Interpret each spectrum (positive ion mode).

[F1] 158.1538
158.1537 : 100% (C9H20NO+ precursor)
102.0912 : 47% (C5H12NO+ (C4H8 lost))
57.0703 : 12% (C4H9+)
Best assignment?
Likely formula C9H19NO ([M+H]+, ion C9H20NO+). Estimated probability 0.98. RT = 139 s

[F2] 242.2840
242.2839 : 100% (C16H36N+ precursor)
71.0857 : 25% (C5H11+)
57.0702 : 18% (C4H9+)
130.1587 : 10% (C8H20N+)
193.0029 : 2%
155.9082 : 2%
226.0812 : 2%
70.0626 : 1%
What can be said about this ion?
The ion is C16H36N+. Class: Organonitrogen compounds. Estimated probability 1.00. RT = 142 s

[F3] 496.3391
184.0730 : 100% (C5H15NO4P+)
104.1068 : 93% (C5H14NO+)
86.0963 : 19% (C5H12N+)
496.3375 : 9% (C24H51NO7P+ precursor)
60.0812 : 6% (C3H10N+)
What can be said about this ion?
Fragments are those of a lysophosphatidylcholine. Mass fits LPC 16:0, C24H50NO7P, as [M+H]+. RT = 151 s

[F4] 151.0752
105.0697 : 100% (C8H9+ (CH2O2 lost))
151.0751 : 67% (C9H11O2+ precursor)
133.0645 : 49% (C9H9O+ (H2O lost))
95.0853 : 11% (C7H11+ (C2O2 lost))
69.0450 : 8%
123.0804 : 5% (C8H11O+ (CO lost))
79.0543 : 5% (C6H7+ (C3H4O2 lost))
103.0539 : 4% (C8H7+ (CH4O2 lost))
110.0705 : 4%
Which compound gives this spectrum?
Likely formula C9H10O2 ([M+H]+, ion C9H11O2+). Estimated probability 0.94. RT = 152 s.
Candidates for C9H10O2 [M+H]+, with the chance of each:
  Hydrocinnamic acid, O=C(O)CCc1ccccc1 (0.30)
  CC(=O)c1cc(C)ccc1O (0.05)
  something else (0.65)

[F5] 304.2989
304.2990 : 100% (C21H38N+ precursor)
91.0541 : 40% (C7H7+)
212.2374 : 23% (C14H30N+ (C7H8 lost))
58.0654 : 15% (C3H8N+)
80.0498 : 3% (C5H6N+)
78.9594 : 2%
Best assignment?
[M]+ of C21H38N: Benzododecinium, CCCCCCCCCCCC[N+](C)(C)Cc1ccccc1, or an isomer much like it. Estimated probability 0.96. RT = 152 s.
Candidates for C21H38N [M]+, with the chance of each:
  Benzododecinium, CCCCCCCCCCCC[N+](C)(C)Cc1ccccc1 (0.48)
  something else (0.52)

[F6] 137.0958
95.0853 : 100% (C7H11+ (C2H2O lost))
137.0957 : 83% (C9H13O+ precursor)
81.0700 : 81% (C6H9+ (C3H4O lost))
120.0443 : 36%
94.0648 : 26%
88.9521 : 25%
109.0760 : 22%
55.9458 : 19%
67.0543 : 17% (C5H7+ (C4H6O lost))
54.9474 : 15%
What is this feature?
The ion is C9H13O+. Estimated probability 0.95. RT = 153 s.
Candidates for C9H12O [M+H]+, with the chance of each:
  2-methylbicyclo[3.2.1]oct-2-en-8-one, CC1=CCC2CCC1C2=O (0.14)
  1-ethyl-3-oxatricyclo[3.2.1.02,4]oct-2(4)-ene, CCC12CCC(C1)C1=C2O1 (0.07)
  4-Isopropylphenol, CC(C)c1ccc(O)cc1 (0.07)
  something else (0.72)

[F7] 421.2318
421.2319 : 100% (C18H39NaO7P+ precursor)
146.9815 : 45% (C2H5NaO4P+)
321.1429 : 34% (C12H27NaO6P+)
221.0547 : 14% (C6H15NaO5P+)
203.0440 : 9% (C6H13NaO4P+)
141.0883 : 2% (C6H14NaO2+)
322.1474 : 2%
Best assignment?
Likely formula C18H39O7P ([M+Na]+, ion C18H39NaO7P+). Estimated probability 1.00. RT = 154 s

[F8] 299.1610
57.0703 : 100% (C4H9+ (piece *CCCC))
199.0725 : 98% (C6H16O5P+ (piece *OP(=O)(O)OCCOCCCC))
101.0959 : 69% (C6H13O+ (piece *CCOCCCC))
282.2781 : 52%
55.0547 : 47% (C4H7+)
83.0856 : 41% (C6H11+)
299.1610 : 32% (C12H28O6P+ precursor)
98.9840 : 21% (H4O4P+)
143.0101 : 18% (C2H8O5P+)
59.0495 : 6% (C3H7O+)
Which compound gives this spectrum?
Putatively Bis(2-butoxyethyl) hydrogen phosphate (C12H27O6P, [M+H]+): C(C)CCOCCOP(=O)(O)OCCOCCCC. RT = 154 s

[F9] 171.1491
171.1491 : 100% (C9H19N2O+ precursor)
89.0710 : 98% (C3H9N2O+ (C6H10 lost))
72.0446 : 66% (C3H6NO+ (C6H13N lost))
83.0856 : 17% (C6H11+ (C3H8N2O lost))
72.9372 : 16%
148.9769 : 16%
116.9718 : 14%
130.9663 : 8%
55.0546 : 7% (C4H7+)
147.9695 : 7%
Annotation?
Likely formula C9H18N2O ([M+H]+, ion C9H19N2O+). Estimated probability 0.99. RT = 163 s.
Candidates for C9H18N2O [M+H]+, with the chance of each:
  3-Cyclohexyl-1,1-dimethylurea, CN(C)C(=O)NC1CCCCC1 (0.31)
  something else (0.69)

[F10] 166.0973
124.0868 : 100% (C6H10N3+ (C2H2O lost))
166.0972 : 60% (C8H12N3O+ precursor)
125.0818 : 24%
149.0710 : 17% (C8H9N2O+ (NH3 lost))
125.0710 : 9% (C6H9N2O+ (C2H3N lost))
83.0603 : 7% (C4H7N2+ (C4H5NO lost))
148.0864 : 6% (C8H10N3+ (H2O lost))
84.0443 : 5% (C4H6NO+ (C4H6N2 lost))
Annotation?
Likely formula C8H11N3O ([M+H]+, ion C8H12N3O+). Estimated probability 0.88. RT = 343 s.
Candidates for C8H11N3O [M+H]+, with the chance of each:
  N-(2,5-dimethylpyrimidin-4-yl)acetamide, CC(=O)Nc1nc(C)ncc1C (in silico) (0.09)
  CC(=O)Nc1cnc(C)nc1C (in silico) (0.04)
  CC(=O)Nc1nc(C)cnc1C (in silico) (0.04)
  something else (0.83)

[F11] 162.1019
162.1023 : 100% (C9H12N3+ precursor)
122.0837 : 15% (C7H10N2+•)
122.0708 : 5% (C6H8N3+ (C3H4 lost))
135.0916 : 4% (C8H11N2+ (HCN lost))
112.9661 : 3%
83.1174 : 3%
82.9650 : 2%
Best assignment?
The ion is C9H12N3+. Estimated probability 1.00. RT = 344 s

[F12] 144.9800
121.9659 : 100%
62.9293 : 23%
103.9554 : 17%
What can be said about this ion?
Not annotated. RT = 345 s

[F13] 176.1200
176.1179 : 100% (C10H14N3+ precursor)
135.0915 : 14% (C8H11N2+ (C2H3N lost))
148.0864 : 13% (C8H10N3+ (C2H4 lost))
134.0707 : 8% (C7H8N3+ (C3H6 lost))
159.0660 : 5%
136.0995 : 4% (C8H12N2+•)
136.0865 : 4% (C7H10N3+ (C3H4 lost))
159.0926 : 4%
135.0662 : 3%
Annotation?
The ion is C10H14N3+. Estimated probability 0.91. RT = 346 s

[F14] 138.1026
138.1021 : 100% (C7H12N3+ precursor)
97.0760 : 9% (C5H9N2+ (C2H3N lost))
132.9586 : 6%
121.0758 : 5% (C7H9N2+ (NH3 lost))
96.9374 : 4%
69.0449 : 4% (C3H5N2+ (C4H7N lost))
57.0452 : 4% (C2H5N2+ (C5H7N lost))
56.0499 : 4% (C3H6N+ (C4H6N2 lost))
114.9479 : 4%
95.0603 : 3% (C5H7N2+ (C2H5N lost))
Which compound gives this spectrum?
The ion is C7H12N3+. Estimated probability 0.99. RT = 347 s

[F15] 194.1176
194.1162 : 100% (C11H16NO2+ precursor)
135.0439 : 67% (C8H7O2+ (C3H9N lost))
58.0656 : 22% (C3H8N+)
135.1164 : 17% (C10H15+ (CHNO2 lost))
135.0908 : 8%
93.0693 : 7% (C7H9+)
152.1427 : 7%
152.1177 : 6%
152.0807 : 5%
107.0851 : 4% (C8H11+ (C3H5NO2 lost))
Identity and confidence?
The ion is C11H16NO2+. Estimated probability 1.00. RT = 349 s.
Candidates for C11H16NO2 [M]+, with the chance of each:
  (4-carboxyphenyl)methyl-trimethylazanium, C[N+](C)(C)Cc1ccc(C(=O)O)cc1 (0.21)
  something else (0.79)

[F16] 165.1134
165.1134 : 100% (C8H13N4+ precursor)
83.0604 : 85% (C4H7N2+ (C4H6N2 lost))
148.0866 : 75% (C8H10N3+ (NH3 lost))
124.0867 : 32% (C6H10N3+ (C2H3N lost))
125.0819 : 18% (C5H9N4+ (C3H4 lost))
123.9641 : 17%
107.0603 : 9% (C6H7N2+ (C2H6N2 lost))
123.0915 : 7% (C7H11N2+ (CH2N2 lost))
66.0340 : 6% (C4H4N+ (C4H9N3 lost))
59.0607 : 6% (C2H7N2+)
Which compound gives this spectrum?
The ion is C8H13N4+. Estimated probability 1.00. RT = 350 s

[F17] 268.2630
268.2629 : 100% (C17H34NO+ precursor)
226.2523 : 51% (C15H32N+ (C2H2O lost))
69.0701 : 40% (C5H9+)
83.0856 : 40% (C6H11+)
60.0448 : 27% (C2H6NO+)
97.1011 : 20% (C7H13+)
71.0857 : 19% (C5H11+)
57.0702 : 17% (C4H9+)
111.1168 : 16% (C8H15+)
55.0546 : 13% (C4H7+)
Identity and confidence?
The ion is C17H34NO+. Estimated probability 1.00. RT = 352 s

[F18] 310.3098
310.3089 : 100% (C20H40NO+ precursor)
268.3003 : 36% (C18H38N+ (C2H2O lost))
83.0857 : 26% (C6H11+)
69.0703 : 24% (C5H9+)
97.1013 : 22% (C7H13+)
60.0449 : 14% (C2H6NO+)
71.0859 : 11% (C5H11+)
82.9453 : 9%
80.9483 : 9%
57.0705 : 8% (C4H9+)
Annotation?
The ion is C20H40NO+. Estimated probability 1.00. RT = 354 s.
Candidates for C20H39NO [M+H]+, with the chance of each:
  N-[(Z)-octadec-9-enyl]acetamide, CCCCCCCCC=CCCCCCCCCNC(C)=O (0.30)
  something else (0.70)

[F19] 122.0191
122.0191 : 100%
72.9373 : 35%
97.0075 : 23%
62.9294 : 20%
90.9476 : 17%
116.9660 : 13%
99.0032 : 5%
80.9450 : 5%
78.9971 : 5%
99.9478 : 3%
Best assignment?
No confident match or formula. RT = 410 s

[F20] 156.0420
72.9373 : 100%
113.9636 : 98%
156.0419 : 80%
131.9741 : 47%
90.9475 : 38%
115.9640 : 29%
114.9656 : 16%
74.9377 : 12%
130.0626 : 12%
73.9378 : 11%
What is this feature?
No annotation. RT = 541 s

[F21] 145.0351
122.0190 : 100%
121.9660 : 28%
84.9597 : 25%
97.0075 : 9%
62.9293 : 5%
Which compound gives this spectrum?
Unassigned. RT = 547 s

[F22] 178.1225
178.1223 : 100% (C11H16NO+ precursor)
119.0490 : 51% (C8H7O+ (C3H9N lost))
58.0655 : 18% (C3H8N+)
91.0541 : 7% (C7H7+ (C4H9NO lost))
155.9755 : 5%
124.0114 : 4%
97.1049 : 3%
Identity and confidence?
The ion is C11H16NO+. Estimated probability 1.00. RT = 586 s.
Candidates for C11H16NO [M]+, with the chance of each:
  (3-formylphenyl)methyl-trimethylazanium, C[N+](C)(C)Cc1cccc(C=O)c1 (0.18)
  (2-formylphenyl)methyl-trimethylazanium, C[N+](C)(C)Cc1ccccc1C=O (0.18)
  trimethyl(phenacyl)azanium, C[N+](C)(C)CC(=O)c1ccccc1 (0.16)
  (4-formylphenyl)methyl-trimethylazanium, C[N+](C)(C)Cc1ccc(C=O)cc1 (0.04)
  something else (0.44)

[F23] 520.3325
89.0596 : 100% (C4H9O2+)
133.0858 : 58% (C6H13O3+)
177.1116 : 12% (C8H17O4+)
87.0439 : 10% (C4H7O2+)
227.9195 : 7%
266.2336 : 7%
347.7795 : 7%
300.2800 : 6%
97.8607 : 6%
148.9954 : 6%
Which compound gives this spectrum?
[M+NH4]+ of C22H46O12: undecaethylene glycol, OCCOCCOCCOCCOCCOCCOCCOCCOCCOCCOCCO, or an isomer much like it. Estimated probability 0.94. RT = 597 s.
Candidates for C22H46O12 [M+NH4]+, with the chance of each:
  undecaethylene glycol, OCCOCCOCCOCCOCCOCCOCCOCCOCCOCCOCCO (0.47)
  something else (0.53)

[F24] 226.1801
226.1807 : 100% (C13H24NO2+ precursor)
180.1741 : 84% (C12H22N+ (CH2O2 lost))
163.1478 : 43% (C12H19+ (CH5NO2 lost))
83.0854 : 42% (C6H11+)
100.0756 : 35% (C5H10NO+)
81.0698 : 32% (C6H9+)
95.0853 : 32% (C7H11+)
97.1009 : 28% (C7H13+)
93.0699 : 24% (C7H9+)
107.0854 : 23% (C8H11+)
Best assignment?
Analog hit: FA 13:1;O2 | [M+H-H2O]+ | delta -0.9840 | +HN -O. Ion formula C13H24NO2+. Reads as O replaced by NH (such as acid to amide). The formula is firmer than the structure. RT = 612 s

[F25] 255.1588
195.1376 : 100% (C12H19O2+ (C2H4O2 lost))
109.1010 : 19% (C8H13+)
149.1323 : 15% (C11H17+)
139.0751 : 14% (C8H11O2+)
151.1481 : 12% (C11H19+)
57.0702 : 9% (C4H9+)
167.1426 : 9% (C11H19O+ (C3H4O3 lost))
137.0958 : 9% (C9H13O+)
255.1574 : 7% (C14H23O4+ precursor)
95.0854 : 6% (C7H11+)
Identity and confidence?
Likely formula C14H22O4 ([M+H]+, ion C14H23O4+). Estimated probability 0.91. RT = 619 s

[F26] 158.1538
158.1537 : 100% (C9H20NO+ precursor)
102.0912 : 48% (C5H12NO+ (C4H8 lost))
57.0703 : 13% (C4H9+)
117.9592 : 2%
Identity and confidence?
Likely formula C9H19NO ([M+H]+, ion C9H20NO+). Estimated probability 0.98. RT = 619 s

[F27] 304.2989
304.2986 : 100% (C21H38N+ precursor)
91.0543 : 35% (C7H7+)
212.2376 : 21% (C14H30N+ (C7H8 lost))
58.0654 : 15% (C3H8N+)
80.0496 : 8% (C5H6N+)
198.9489 : 3%
116.0143 : 3%
52.9661 : 2%
Annotation?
[M]+ of C21H38N: Benzododecinium, CCCCCCCCCCCC[N+](C)(C)Cc1ccccc1, or an isomer much like it. Class: Benzene and substituted derivatives. Estimated probability 0.94. RT = 632 s.
Candidates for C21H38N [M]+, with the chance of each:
  Benzododecinium, CCCCCCCCCCCC[N+](C)(C)Cc1ccccc1 (0.47)
  something else (0.53)

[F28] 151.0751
105.0697 : 100% (C8H9+ (CH2O2 lost))
151.0751 : 73% (C9H11O2+ precursor)
133.0647 : 51% (C9H9O+ (H2O lost))
95.0854 : 13% (C7H11+ (C2O2 lost))
132.1017 : 9%
69.0449 : 5%
79.0543 : 5% (C6H7+ (C3H4O2 lost))
134.0709 : 5%
123.0803 : 4% (C8H11O+ (CO lost))
Annotation?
Likely formula C9H10O2 ([M+H]+, ion C9H11O2+). Estimated probability 0.94. RT = 632 s.
Candidates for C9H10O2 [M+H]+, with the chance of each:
  Hydrocinnamic acid, O=C(O)CCc1ccccc1 (0.30)
  CC(=O)c1cc(C)ccc1O (0.05)
  something else (0.65)

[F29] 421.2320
421.2318 : 100% (C18H39NaO7P+ precursor)
146.9815 : 43% (C2H5NaO4P+)
321.1430 : 32% (C12H27NaO6P+)
221.0546 : 13% (C6H15NaO5P+)
203.0445 : 6% (C6H13NaO4P+)
141.0884 : 2% (C6H14NaO2+)
What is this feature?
Likely formula C18H39O7P ([M+Na]+, ion C18H39NaO7P+). Class: Organic phosphoric acids and derivatives. Estimated probability 1.00. RT = 634 s

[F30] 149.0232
149.0231 : 100% (C8H5O3+ precursor)
121.0282 : 24% (C7H5O2+ (CO lost))
123.9643 : 10%
124.9678 : 7%
65.0388 : 5% (C5H5+ (C3O3 lost))
93.0698 : 3%
93.0333 : 3% (C6H5O+ (C2O2 lost))
64.9275 : 1%
107.0854 : 1%
121.1007 : 1%
What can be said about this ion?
The ion is C8H5O3+. Estimated probability 0.94. RT = 637 s

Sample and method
Instrument: Q Exactive
Run type: blank
Method: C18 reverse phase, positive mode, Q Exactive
Dataset: ONR Primary - Stool
